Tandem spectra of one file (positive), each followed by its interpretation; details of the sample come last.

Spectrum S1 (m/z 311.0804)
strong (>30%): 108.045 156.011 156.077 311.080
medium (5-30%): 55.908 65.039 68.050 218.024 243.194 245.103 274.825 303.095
Putatively Sulfadimethoxine (C12H14N4O4S, [M+H]+): COc1cc(NS(=O)(=O)c2ccc(N)cc2)nc(OC)n1. RT = 227 s.
Peak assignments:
- m/z 108.045 C6H6NO+
- m/z 156.011 C6H6NO2S+ from *S(=O)(=O)c1ccc(N)cc1
- m/z 156.077 C6H10N3O2+ from *Nc1cc(OC)nc(OC)n1
- m/z 218.024 C6H8N3O4S+ from *S(=O)(=O)Nc1cc(OC)nc(OC)n1
- m/z 245.103 C12H13N4O2+ (loss of H2O2S)
- m/z 311.080 C12H15N4O4S+ (precursor)

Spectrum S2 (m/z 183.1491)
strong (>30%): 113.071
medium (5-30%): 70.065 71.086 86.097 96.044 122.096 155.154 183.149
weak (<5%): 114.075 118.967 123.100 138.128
Composition C10H19N2O+; not identified further. RT = 246 s.
Peak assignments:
- m/z 70.065 C4H8N+
- m/z 71.086 C5H11+
- m/z 86.097 C5H12N+ (loss of C5H7NO)
- m/z 96.044 C5H6NO+ (loss of C5H13N)
- m/z 113.071 C5H9N2O+ (loss of C5H10)
- m/z 122.096 C8H12N+ (loss of C2H7NO)
- m/z 155.154 C9H19N2+ (loss of CO)
- m/z 183.149 C10H19N2O+ (precursor)

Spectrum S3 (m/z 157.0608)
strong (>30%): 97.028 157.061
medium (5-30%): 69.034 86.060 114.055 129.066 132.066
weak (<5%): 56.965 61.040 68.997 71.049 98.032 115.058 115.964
Composition C6H9N2O3+; not identified further. Possibly formed in the source. RT = 247 s.
Peak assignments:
- m/z 68.997 C3HO2+ (loss of C3H8N2O)
- m/z 69.034 C4H5O+ (loss of C2H4N2O2)
- m/z 86.060 C4H8NO+ (loss of C2HNO2)
- m/z 97.028 C5H5O2+ (loss of CH4N2O)
- m/z 114.055 C5H8NO2+ (loss of HNCO)
- m/z 129.066 C5H9N2O2+ (loss of CO)
- m/z 157.061 C6H9N2O3+ (precursor)

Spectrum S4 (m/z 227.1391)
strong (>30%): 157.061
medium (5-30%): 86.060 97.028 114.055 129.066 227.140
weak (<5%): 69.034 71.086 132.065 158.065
Likely formula C11H18N2O3 ([M+H]+, ion C11H19N2O3+). RT = 247 s.
Peak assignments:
- m/z 86.060 C4H8NO+
- m/z 97.028 C5H5O2+
- m/z 114.055 C5H8NO2+
- m/z 129.066 C5H9N2O2+ (loss of C6H10O)
- m/z 157.061 C6H9N2O3+ (loss of C5H10)
- m/z 227.140 C11H19N2O3+ (precursor)
Structure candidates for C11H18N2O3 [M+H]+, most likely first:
- pentobarbital, CCCC(C)C1(CC)C(=O)NC(=O)NC1=O: 0.30
- 5-ethyl-5-pentan-3-yl-1,3-diazinane-2,4,6-trione, CCC(CC)C1(CC)C(=O)NC(=O)NC1=O: 0.06
- Amobarbital, CCC1(CCC(C)C)C(=O)N=C(O)NC1=O: 0.06
- 5-ethyl-1-pentan-2-yl-1,3-diazinane-2,4,6-trione, CCCC(C)N1C(=O)NC(=O)C(CC)C1=O: 0.05
- something else: 0.53

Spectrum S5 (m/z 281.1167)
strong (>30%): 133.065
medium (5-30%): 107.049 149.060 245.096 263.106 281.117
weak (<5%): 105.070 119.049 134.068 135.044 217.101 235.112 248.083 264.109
Composition C18H17O3+; not identified further. Class: Furanoid lignans. RT = 254 s.
Peak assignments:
- m/z 107.049 C7H7O+
- m/z 133.065 C9H9O+
- m/z 149.060 C9H9O2+
- m/z 245.096 C18H13O+ (loss of 2 H2O)
- m/z 263.106 C18H15O2+ (loss of H2O)
- m/z 281.117 C18H17O3+ (precursor)
Structure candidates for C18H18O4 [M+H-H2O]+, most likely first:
- Enterolactone, O=C1OCC(Cc2cccc(O)c2)C1Cc1cccc(O)c1: 0.30
- something else: 0.70

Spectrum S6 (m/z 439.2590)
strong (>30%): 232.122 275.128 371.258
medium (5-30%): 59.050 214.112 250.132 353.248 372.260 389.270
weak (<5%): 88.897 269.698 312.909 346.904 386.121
Unassigned. RT = 254 s

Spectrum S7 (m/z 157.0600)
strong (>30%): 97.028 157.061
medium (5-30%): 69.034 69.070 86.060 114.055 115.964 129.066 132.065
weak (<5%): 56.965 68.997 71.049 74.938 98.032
Composition C6H9N2O3+; not identified further. Possibly formed in the source. RT = 258 s.
Peak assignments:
- m/z 68.997 C3HO2+ (loss of C3H8N2O)
- m/z 69.034 C4H5O+ (loss of C2H4N2O2)
- m/z 69.070 C5H9+ (loss of CN2O3)
- m/z 86.060 C4H8NO+ (loss of C2HNO2)
- m/z 97.028 C5H5O2+ (loss of CH4N2O)
- m/z 114.055 C5H8NO2+ (loss of HNCO)
- m/z 129.066 C5H9N2O2+ (loss of CO)
- m/z 157.061 C6H9N2O3+ (precursor)

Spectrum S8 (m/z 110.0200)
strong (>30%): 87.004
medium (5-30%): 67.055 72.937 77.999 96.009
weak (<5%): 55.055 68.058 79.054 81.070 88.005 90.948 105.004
No annotation. RT = 278 s

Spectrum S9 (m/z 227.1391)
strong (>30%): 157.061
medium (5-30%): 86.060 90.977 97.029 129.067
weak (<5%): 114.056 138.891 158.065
Likely formula C11H18N2O3 ([M+H]+, ion C11H19N2O3+). Class: Azolidines. RT = 290 s.
Peak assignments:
- m/z 86.060 C4H8NO+
- m/z 97.029 C5H5O2+
- m/z 114.056 C5H8NO2+
- m/z 129.067 C5H9N2O2+ (loss of C6H10O)
- m/z 157.061 C6H9N2O3+ (loss of C5H10)
Structure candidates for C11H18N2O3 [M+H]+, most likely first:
- pentobarbital, CCCC(C)C1(CC)C(=O)NC(=O)NC1=O: 0.30
- 5-ethyl-5-pentan-3-yl-1,3-diazinane-2,4,6-trione, CCC(CC)C1(CC)C(=O)NC(=O)NC1=O: 0.07
- Amobarbital, CCC1(CCC(C)C)C(=O)N=C(O)NC1=O: 0.04
- 5-ethyl-5-(2-methylbutan-2-yl)-1,3-diazinane-2,4,6-trione, CCC(C)(C)C1(CC)C(=O)NC(=O)NC1=O: 0.03
- something else: 0.56

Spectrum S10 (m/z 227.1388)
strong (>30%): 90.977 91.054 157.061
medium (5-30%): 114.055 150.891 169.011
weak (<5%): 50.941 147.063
Likely formula C11H18N2O3 ([M+H]+, ion C11H19N2O3+). RT = 302 s.
Peak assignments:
- m/z 91.054 C7H7+
- m/z 114.055 C5H8NO2+
- m/z 157.061 C6H9N2O3+ (loss of C5H10)
Structure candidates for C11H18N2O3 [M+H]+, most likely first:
- pentobarbital, CCCC(C)C1(CC)C(=O)NC(=O)NC1=O: 0.30
- 5-ethyl-5-pentan-3-yl-1,3-diazinane-2,4,6-trione, CCC(CC)C1(CC)C(=O)NC(=O)NC1=O: 0.07
- Amobarbital, CCC1(CCC(C)C)C(=O)N=C(O)NC1=O: 0.04
- 5-ethyl-5-(2-methylbutan-2-yl)-1,3-diazinane-2,4,6-trione, CCC(C)(C)C1(CC)C(=O)NC(=O)NC1=O: 0.03
- something else: 0.56

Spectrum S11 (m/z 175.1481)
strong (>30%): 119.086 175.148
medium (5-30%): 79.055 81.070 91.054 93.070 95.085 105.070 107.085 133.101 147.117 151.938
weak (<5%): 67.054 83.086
Composition C13H19+; not identified further. RT = 307 s.
Peak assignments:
- m/z 67.054 C5H7+
- m/z 79.055 C6H7+ (loss of C7H12)
- m/z 81.070 C6H9+ (loss of C7H10)
- m/z 83.086 C6H11+ (loss of C7H8)
- m/z 91.054 C7H7+ (loss of C6H12)
- m/z 93.070 C7H9+ (loss of C6H10)
- m/z 95.085 C7H11+ (loss of C6H8)
- m/z 105.070 C8H9+ (loss of C5H10)
- m/z 107.085 C8H11+ (loss of C5H8)
- m/z 119.086 C9H11+ (loss of C4H8)
- m/z 133.101 C10H13+ (loss of C3H6)
- m/z 147.117 C11H15+ (loss of C2H4)
- m/z 175.148 C13H19+ (precursor)

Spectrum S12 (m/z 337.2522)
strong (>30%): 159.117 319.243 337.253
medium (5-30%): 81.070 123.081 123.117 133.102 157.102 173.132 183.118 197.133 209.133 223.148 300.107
Composition C24H33O+; not identified further. Class: Steroids and steroid derivatives. RT = 315 s.
Peak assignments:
- m/z 81.070 C6H9+
- m/z 123.081 C8H11O+
- m/z 123.117 C9H15+
- m/z 133.102 C10H13+
- m/z 157.102 C12H13+
- m/z 159.117 C12H15+
- m/z 173.132 C13H17+
- m/z 183.118 C14H15+
- m/z 197.133 C15H17+
- m/z 209.133 C16H17+
- m/z 223.148 C17H19+
- m/z 319.243 C24H31+ (loss of H2O)
- m/z 337.253 C24H33O+ (precursor)

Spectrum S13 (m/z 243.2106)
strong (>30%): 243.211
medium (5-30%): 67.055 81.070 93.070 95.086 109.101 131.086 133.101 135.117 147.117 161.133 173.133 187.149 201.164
Composition C18H27+; not identified further. RT = 320 s.
Peak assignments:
- m/z 67.055 C5H7+
- m/z 81.070 C6H9+
- m/z 93.070 C7H9+
- m/z 95.086 C7H11+
- m/z 109.101 C8H13+
- m/z 131.086 C10H11+
- m/z 133.101 C10H13+
- m/z 135.117 C10H15+
- m/z 147.117 C11H15+ (loss of C7H12)
- m/z 161.133 C12H17+ (loss of C6H10)
- m/z 173.133 C13H17+ (loss of C5H10)
- m/z 187.149 C14H19+ (loss of C4H8)
- m/z 201.164 C15H21+ (loss of C3H6)
- m/z 243.211 C18H27+ (precursor)

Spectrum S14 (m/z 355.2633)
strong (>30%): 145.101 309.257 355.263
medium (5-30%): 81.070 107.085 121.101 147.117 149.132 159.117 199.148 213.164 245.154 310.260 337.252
Composition C24H35O2+; not identified further. RT = 325 s.
Peak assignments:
- m/z 81.070 C6H9+
- m/z 107.085 C8H11+
- m/z 121.101 C9H13+
- m/z 145.101 C11H13+
- m/z 147.117 C11H15+
- m/z 149.132 C11H17+
- m/z 159.117 C12H15+
- m/z 199.148 C15H19+
- m/z 213.164 C16H21+
- m/z 245.154 C16H21O2+
- m/z 309.257 C23H33+ (loss of CH2O2)
- m/z 337.252 C24H33O+ (loss of H2O)
- m/z 355.263 C24H35O2+ (precursor)

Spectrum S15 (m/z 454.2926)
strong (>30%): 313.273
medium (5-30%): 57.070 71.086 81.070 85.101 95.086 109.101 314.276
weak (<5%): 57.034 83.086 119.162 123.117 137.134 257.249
Fragments are those of a lysophosphatidylethanolamine. Mass fits LPE 16:0, C21H44NO7P, as [M+H]+. The spectrum gives chain length, not branching or attachment site. RT = 363 s.
Peak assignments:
- m/z 57.070 C4H9+
- m/z 71.086 C5H11+
- m/z 81.070 C6H9+
- m/z 83.086 C6H11+
- m/z 85.101 C6H13+
- m/z 95.086 C7H11+
- m/z 109.101 C8H13+
- m/z 313.273 C19H37O3+

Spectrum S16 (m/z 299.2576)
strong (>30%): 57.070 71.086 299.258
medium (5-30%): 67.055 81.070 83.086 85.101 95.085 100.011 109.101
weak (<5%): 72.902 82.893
Composition C18H35O3+; not identified further. RT = 364 s.
Peak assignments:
- m/z 57.070 C4H9+
- m/z 67.055 C5H7+
- m/z 71.086 C5H11+
- m/z 81.070 C6H9+
- m/z 83.086 C6H11+
- m/z 85.101 C6H13+
- m/z 95.085 C7H11+
- m/z 109.101 C8H13+
- m/z 299.258 C18H35O3+ (precursor)

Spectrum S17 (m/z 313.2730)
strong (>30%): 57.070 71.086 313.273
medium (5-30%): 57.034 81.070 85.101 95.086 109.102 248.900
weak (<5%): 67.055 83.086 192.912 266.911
Composition C19H37O3+; not identified further. Class: Glycerolipids. Possibly formed in the source. RT = 375 s.
Peak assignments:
- m/z 57.034 C3H5O+
- m/z 57.070 C4H9+
- m/z 67.055 C5H7+
- m/z 71.086 C5H11+
- m/z 81.070 C6H9+
- m/z 83.086 C6H11+
- m/z 85.101 C6H13+
- m/z 95.086 C7H11+
- m/z 109.102 C8H13+
- m/z 313.273 C19H37O3+ (precursor)

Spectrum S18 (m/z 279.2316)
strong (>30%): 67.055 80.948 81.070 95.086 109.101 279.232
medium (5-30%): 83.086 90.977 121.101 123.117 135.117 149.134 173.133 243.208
Composition C18H31O2+; not identified further. RT = 381 s.
Peak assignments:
- m/z 67.055 C5H7+
- m/z 81.070 C6H9+
- m/z 83.086 C6H11+
- m/z 95.086 C7H11+
- m/z 109.101 C8H13+
- m/z 121.101 C9H13+
- m/z 123.117 C9H15+
- m/z 135.117 C10H15+
- m/z 279.232 C18H31O2+ (precursor)

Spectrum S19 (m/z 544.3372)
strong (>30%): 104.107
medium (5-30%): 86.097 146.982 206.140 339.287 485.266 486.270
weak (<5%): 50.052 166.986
Lipid LPC 18:1 (C26H52NO7P, [M+Na]+), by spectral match. RT = 383 s.
Peak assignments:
- m/z 86.097 C5H12N+
- m/z 104.107 C5H14NO+
- m/z 146.982 C2H5NaO4P+
- m/z 339.287 C19H40NaO3+

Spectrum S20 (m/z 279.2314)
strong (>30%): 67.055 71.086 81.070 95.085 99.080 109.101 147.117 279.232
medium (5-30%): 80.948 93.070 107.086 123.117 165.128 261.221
Composition C18H31O2+; not identified further. Possibly formed in the source. RT = 407 s.
Peak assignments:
- m/z 67.055 C5H7+
- m/z 71.086 C5H11+
- m/z 81.070 C6H9+
- m/z 93.070 C7H9+
- m/z 95.085 C7H11+
- m/z 99.080 C6H11O+
- m/z 107.086 C8H11+
- m/z 109.101 C8H13+
- m/z 123.117 C9H15+
- m/z 147.117 C11H15+
- m/z 165.128 C11H17O+
- m/z 261.221 C18H29O+ (loss of H2O)
- m/z 279.232 C18H31O2+ (precursor)

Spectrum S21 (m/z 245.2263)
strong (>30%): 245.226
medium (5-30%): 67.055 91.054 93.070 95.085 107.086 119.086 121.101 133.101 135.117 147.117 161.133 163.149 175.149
Composition C18H29+; not identified further. RT = 437 s.
Peak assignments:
- m/z 67.055 C5H7+
- m/z 91.054 C7H7+
- m/z 93.070 C7H9+
- m/z 95.085 C7H11+
- m/z 107.086 C8H11+
- m/z 119.086 C9H11+
- m/z 121.101 C9H13+
- m/z 133.101 C10H13+
- m/z 135.117 C10H15+
- m/z 147.117 C11H15+ (loss of C7H14)
- m/z 161.133 C12H17+ (loss of C6H12)
- m/z 163.149 C12H19+ (loss of C6H10)
- m/z 175.149 C13H19+ (loss of C5H10)
- m/z 245.226 C18H29+ (precursor)

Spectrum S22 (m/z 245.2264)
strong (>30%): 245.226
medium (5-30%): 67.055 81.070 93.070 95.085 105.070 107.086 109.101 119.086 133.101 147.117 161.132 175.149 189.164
Composition C18H29+; not identified further. RT = 470 s.
Peak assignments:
- m/z 67.055 C5H7+
- m/z 81.070 C6H9+
- m/z 93.070 C7H9+
- m/z 95.085 C7H11+
- m/z 105.070 C8H9+
- m/z 107.086 C8H11+
- m/z 109.101 C8H13+
- m/z 119.086 C9H11+
- m/z 133.101 C10H13+
- m/z 147.117 C11H15+ (loss of C7H14)
- m/z 161.132 C12H17+ (loss of C6H12)
- m/z 175.149 C13H19+ (loss of C5H10)
- m/z 189.164 C14H21+ (loss of C4H8)
- m/z 245.226 C18H29+ (precursor)

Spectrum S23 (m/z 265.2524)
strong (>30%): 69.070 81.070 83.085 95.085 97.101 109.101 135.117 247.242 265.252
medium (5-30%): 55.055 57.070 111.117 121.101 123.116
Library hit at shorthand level: FA 18:1 | C18H34O2 | [M+H-H2O]+. Double-bond position and branching are not determined. RT = 508 s.
Peak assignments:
- m/z 55.055 C4H7+
- m/z 57.070 C4H9+
- m/z 69.070 C5H9+
- m/z 81.070 C6H9+
- m/z 83.085 C6H11+
- m/z 95.085 C7H11+
- m/z 97.101 C7H13+
- m/z 109.101 C8H13+
- m/z 111.117 C8H15+
- m/z 121.101 C9H13+
- m/z 123.116 C9H15+
- m/z 135.117 C10H15+
- m/z 247.242 C18H31+ (loss of H2O)
- m/z 265.252 C18H33O+ (precursor)

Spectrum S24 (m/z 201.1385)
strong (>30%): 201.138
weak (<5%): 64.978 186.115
Composition C13H17N2+; not identified further. RT = 519 s.
Peak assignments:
- m/z 186.115 C12H14N2+•
- m/z 201.138 C13H17N2+ (precursor)

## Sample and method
Organism: Rattus
MS platform: Q Exactive
Preparation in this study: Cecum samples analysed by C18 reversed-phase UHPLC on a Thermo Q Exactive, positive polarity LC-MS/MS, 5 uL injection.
Material: cecum
Method: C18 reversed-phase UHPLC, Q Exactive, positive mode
Title: SEED - Rat Cecum
Repository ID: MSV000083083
